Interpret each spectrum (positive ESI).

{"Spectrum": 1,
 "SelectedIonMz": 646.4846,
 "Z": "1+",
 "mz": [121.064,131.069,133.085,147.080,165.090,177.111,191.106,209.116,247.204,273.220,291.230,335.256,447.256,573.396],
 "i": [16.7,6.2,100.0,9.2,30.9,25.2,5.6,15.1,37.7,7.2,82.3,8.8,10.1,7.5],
 "annotation": ["C8H9O+","C6H11O3+","","C10H11O+","C10H13O2+","","C12H15O2+","C12H17O3+","C17H27O+","C19H29O+","C19H31O2+","C21H35O3+","C22H39O9+","C31H57O9+"]}
-> Likely formula C35H64O9 ([M+NH4]+, ion C35H68NO9+). Estimated probability 0.92. Eluted at 19.1 min.
Ranked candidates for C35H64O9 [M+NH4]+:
- CCCCCCCCCc1ccc(OCCOCCOCCOCCOCCOCCOCCOCCOCCCC)cc1 0.08
- CCCCCCCCCc1ccc(OCCOCCOCCOCCOCCOCCOCCOCCOC(C)(C)C)cc1 (in silico) 0.06
- none of these 0.86

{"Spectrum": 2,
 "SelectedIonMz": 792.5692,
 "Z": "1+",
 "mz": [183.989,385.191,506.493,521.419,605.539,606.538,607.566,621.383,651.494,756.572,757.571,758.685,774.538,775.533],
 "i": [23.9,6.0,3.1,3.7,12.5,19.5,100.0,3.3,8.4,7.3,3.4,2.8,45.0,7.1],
 "annotation": ["","","","","","","C39H75O4+","","","","","","",""]}
-> Lipid: PS 36:0 (C42H82NO10P, [M+H]+). Only the total of carbons and double bonds is known. Eluted at 25.3 min.

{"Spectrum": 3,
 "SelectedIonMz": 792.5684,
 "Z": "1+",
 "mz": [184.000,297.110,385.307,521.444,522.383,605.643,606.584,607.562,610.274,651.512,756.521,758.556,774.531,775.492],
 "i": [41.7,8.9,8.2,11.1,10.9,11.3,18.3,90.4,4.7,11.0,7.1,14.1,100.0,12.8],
 "annotation": ["","","C26H41O2+","","","","","C39H75O4+","","","","","",""]}
-> PS 36:0, C42H82NO10P, [M+H]+; phosphatidylserine by its class-specific fragments. Eluted at 26.5 min.

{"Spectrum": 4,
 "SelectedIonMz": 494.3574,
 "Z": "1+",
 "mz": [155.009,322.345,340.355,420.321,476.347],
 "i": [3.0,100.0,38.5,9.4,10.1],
 "annotation": ["C3H8O5P+","C22H44N+","","","C25H51NO5P+"]}
-> Lipid LPE O-20:1 (C25H52NO6P, [M+H]+), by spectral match. Eluted at 27.1 min.

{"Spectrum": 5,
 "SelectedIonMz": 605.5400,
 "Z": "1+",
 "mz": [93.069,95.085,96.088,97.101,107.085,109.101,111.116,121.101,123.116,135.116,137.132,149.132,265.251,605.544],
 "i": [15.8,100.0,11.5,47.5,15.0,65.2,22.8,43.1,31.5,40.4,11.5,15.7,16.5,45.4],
 "annotation": ["C7H9+","C7H11+","","C7H13+","C8H11+","C8H13+","C8H15+","C9H13+","C9H15+","C10H15+","C10H17+","C11H17+","C18H33O+","precursor"]}
-> Likely formula C39H74O5 ([M+H-H2O]+, ion C39H73O4+). Estimated probability 0.93. Eluted at 27.4 min.

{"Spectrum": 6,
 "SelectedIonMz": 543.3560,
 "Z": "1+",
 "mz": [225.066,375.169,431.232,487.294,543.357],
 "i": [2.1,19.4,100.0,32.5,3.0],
 "annotation": ["","C21H28O4P+","C25H36O4P+","C29H44O4P+","precursor"]}
-> Likely formula C33H51O4P ([M+H]+, ion C33H52O4P+). Estimated probability 0.91. Eluted at 27.6 min.

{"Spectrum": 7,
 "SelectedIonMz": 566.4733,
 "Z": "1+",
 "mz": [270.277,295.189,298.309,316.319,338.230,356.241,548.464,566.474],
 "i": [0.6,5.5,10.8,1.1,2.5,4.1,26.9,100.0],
 "annotation": ["","C17H27O4+","C19H40NO+","C19H42NO2+","C19H32NO4+","C19H34NO5+","C34H62NO4+","precursor"]}
-> Ion C34H64NO5+; neutral C34H63NO5, RDBE 4; structure open. Eluted at 29.5 min.

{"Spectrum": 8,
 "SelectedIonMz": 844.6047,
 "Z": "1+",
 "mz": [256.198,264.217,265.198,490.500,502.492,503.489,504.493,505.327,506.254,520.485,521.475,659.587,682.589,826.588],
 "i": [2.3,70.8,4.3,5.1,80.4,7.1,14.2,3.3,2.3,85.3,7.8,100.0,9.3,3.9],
 "annotation": ["","C13H30NO4+","C13H29O5+","C33H64NO+","C34H64NO+","","","","","C30H67NO3P+","","","",""]}
-> Fragments are those of a phosphatidylserine. Mass fits PS 40:2, C46H86NO10P, as [M+H]+. Eluted at 33.4 min.

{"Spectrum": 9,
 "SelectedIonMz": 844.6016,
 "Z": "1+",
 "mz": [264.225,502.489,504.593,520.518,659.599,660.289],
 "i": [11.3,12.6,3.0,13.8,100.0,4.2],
 "annotation": ["","","","","C43H79O4+",""]}
-> Fragments are those of a phosphatidylserine. Mass fits PS 40:2, C46H86NO10P, as [M+H]+. Eluted at 34.4 min.

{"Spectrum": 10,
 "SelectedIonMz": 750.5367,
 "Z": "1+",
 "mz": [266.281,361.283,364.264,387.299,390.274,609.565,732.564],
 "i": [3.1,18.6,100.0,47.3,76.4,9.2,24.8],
 "annotation": ["","C20H42O3P+","","","","",""]}
-> The ion is C43H77NO7P+. Class: Glycerophospholipids. Estimated probability 0.99. Eluted at 43.2 min.

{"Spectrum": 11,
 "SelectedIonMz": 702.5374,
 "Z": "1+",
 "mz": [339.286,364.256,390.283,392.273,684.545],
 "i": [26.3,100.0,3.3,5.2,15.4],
 "annotation": ["C21H39O3+","C18H39NO4P+","","",""]}
-> The ion is C39H77NO7P+. Class: Glycerophospholipids. Estimated probability 0.96. Eluted at 50.1 min.

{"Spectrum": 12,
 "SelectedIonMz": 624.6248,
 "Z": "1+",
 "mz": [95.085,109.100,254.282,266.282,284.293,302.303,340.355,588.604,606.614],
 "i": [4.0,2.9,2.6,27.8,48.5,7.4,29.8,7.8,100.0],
 "annotation": ["","","","C18H36N+","C18H38NO+","C18H40NO2+","C22H46NO+","C40H78NO+","C40H80NO2+"]}
-> Likely formula C40H81NO3 ([M+H]+, ion C40H82NO3+). Class: Sphingolipids. Estimated probability 1.00. Eluted at 56.3 min.

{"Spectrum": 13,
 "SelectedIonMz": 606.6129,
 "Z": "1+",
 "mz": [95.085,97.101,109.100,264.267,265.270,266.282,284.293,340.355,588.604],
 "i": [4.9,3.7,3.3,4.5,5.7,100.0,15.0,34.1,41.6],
 "annotation": ["C7H11+","C7H13+","C8H13+","C18H34N+","","C18H36N+","C18H38NO+","C22H46NO+","C40H78NO+"]}
-> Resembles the [M+H]+ spectrum of Cer 40:1;O2 (m/z 622.6133); the precursor differs by -O. Likely C40H79NO2, observed as [M+H]+. Likely change: one oxygen fewer (a deoxy form). The link is tentative. Eluted at 58.0 min.

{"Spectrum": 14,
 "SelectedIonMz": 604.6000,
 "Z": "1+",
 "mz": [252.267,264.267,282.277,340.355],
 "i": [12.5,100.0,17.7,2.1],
 "annotation": ["C17H34N+","C18H34N+","C18H36NO+",""]}
-> Cer 18:1;O2/22:0, C40H79NO3, [M+H-H2O]+; ceramide by its class-specific fragments. Double-bond positions are not determined. Eluted at 58.0 min.

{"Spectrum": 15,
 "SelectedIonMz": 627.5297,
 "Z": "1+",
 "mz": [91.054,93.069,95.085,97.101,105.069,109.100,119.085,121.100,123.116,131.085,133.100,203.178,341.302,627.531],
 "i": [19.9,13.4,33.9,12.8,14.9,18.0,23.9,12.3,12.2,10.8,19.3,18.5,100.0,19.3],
 "annotation": ["C7H7+","C7H9+","C7H11+","C7H13+","C8H9+","C8H13+","C9H11+","C9H13+","C9H15+","C10H11+","C10H13+","C15H23+","C21H41O3+","precursor"]}
-> Likely formula C41H72O5 ([M+H-H2O]+, ion C41H71O4+). Estimated probability 0.95. Eluted at 58.1 min.

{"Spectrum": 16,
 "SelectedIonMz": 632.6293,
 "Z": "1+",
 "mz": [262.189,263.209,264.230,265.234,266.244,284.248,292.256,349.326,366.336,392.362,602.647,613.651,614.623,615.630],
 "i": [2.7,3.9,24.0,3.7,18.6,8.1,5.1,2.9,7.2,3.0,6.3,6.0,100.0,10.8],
 "annotation": ["","","C17H30NO+","","C17H32NO+","","","","C23H44NO2+","","","","C42H80NO+",""]}
-> Tentative composition C42H82NO2+. Estimated probability 0.78. Eluted at 58.4 min.

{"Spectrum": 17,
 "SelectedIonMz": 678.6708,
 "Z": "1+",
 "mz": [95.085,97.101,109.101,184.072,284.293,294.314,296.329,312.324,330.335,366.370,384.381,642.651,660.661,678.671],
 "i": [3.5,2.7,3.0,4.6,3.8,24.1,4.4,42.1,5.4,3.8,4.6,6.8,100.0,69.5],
 "annotation": ["","","","","","C20H40N+","C20H42N+","C20H42NO+","C20H44NO2+","","C24H50NO2+","C44H84NO+","C44H86NO2+","precursor"]}
-> Likely formula C44H87NO3 ([M+H]+, ion C44H88NO3+). Estimated probability 0.99. Eluted at 61.1 min.

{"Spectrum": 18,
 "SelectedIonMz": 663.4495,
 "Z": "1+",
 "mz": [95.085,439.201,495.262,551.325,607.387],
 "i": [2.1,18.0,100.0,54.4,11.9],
 "annotation": ["","C26H32O4P+","C30H40O4P+","C34H48O4P+","C38H56O4P+"]}
-> Tris(2,4-di-tert-butylphenyl)phosphate, C42H63O4P, [M+H]+, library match (level 2). SMILES CC(C)(C)c1ccc(OP(=O)(Oc2ccc(C(C)(C)C)cc2C(C)(C)C)Oc2ccc(C(C)(C)C)cc2C(C)(C)C)c(C(C)(C)C)c1. Eluted at 82.9 min.

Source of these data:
Source: Homo sapiens
MS platform: LTQ Orbitrap Velos
Preparation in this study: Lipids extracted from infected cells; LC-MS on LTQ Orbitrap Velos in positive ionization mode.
This injection: time: 72 h post-infection; method: lipidomics, positive ionization, LTQ Orbitrap Velos; material: cells; strain: 2B4; treatment: icSARS-CoV delta ORF6 mutant infection; dose: MOI 5
Project: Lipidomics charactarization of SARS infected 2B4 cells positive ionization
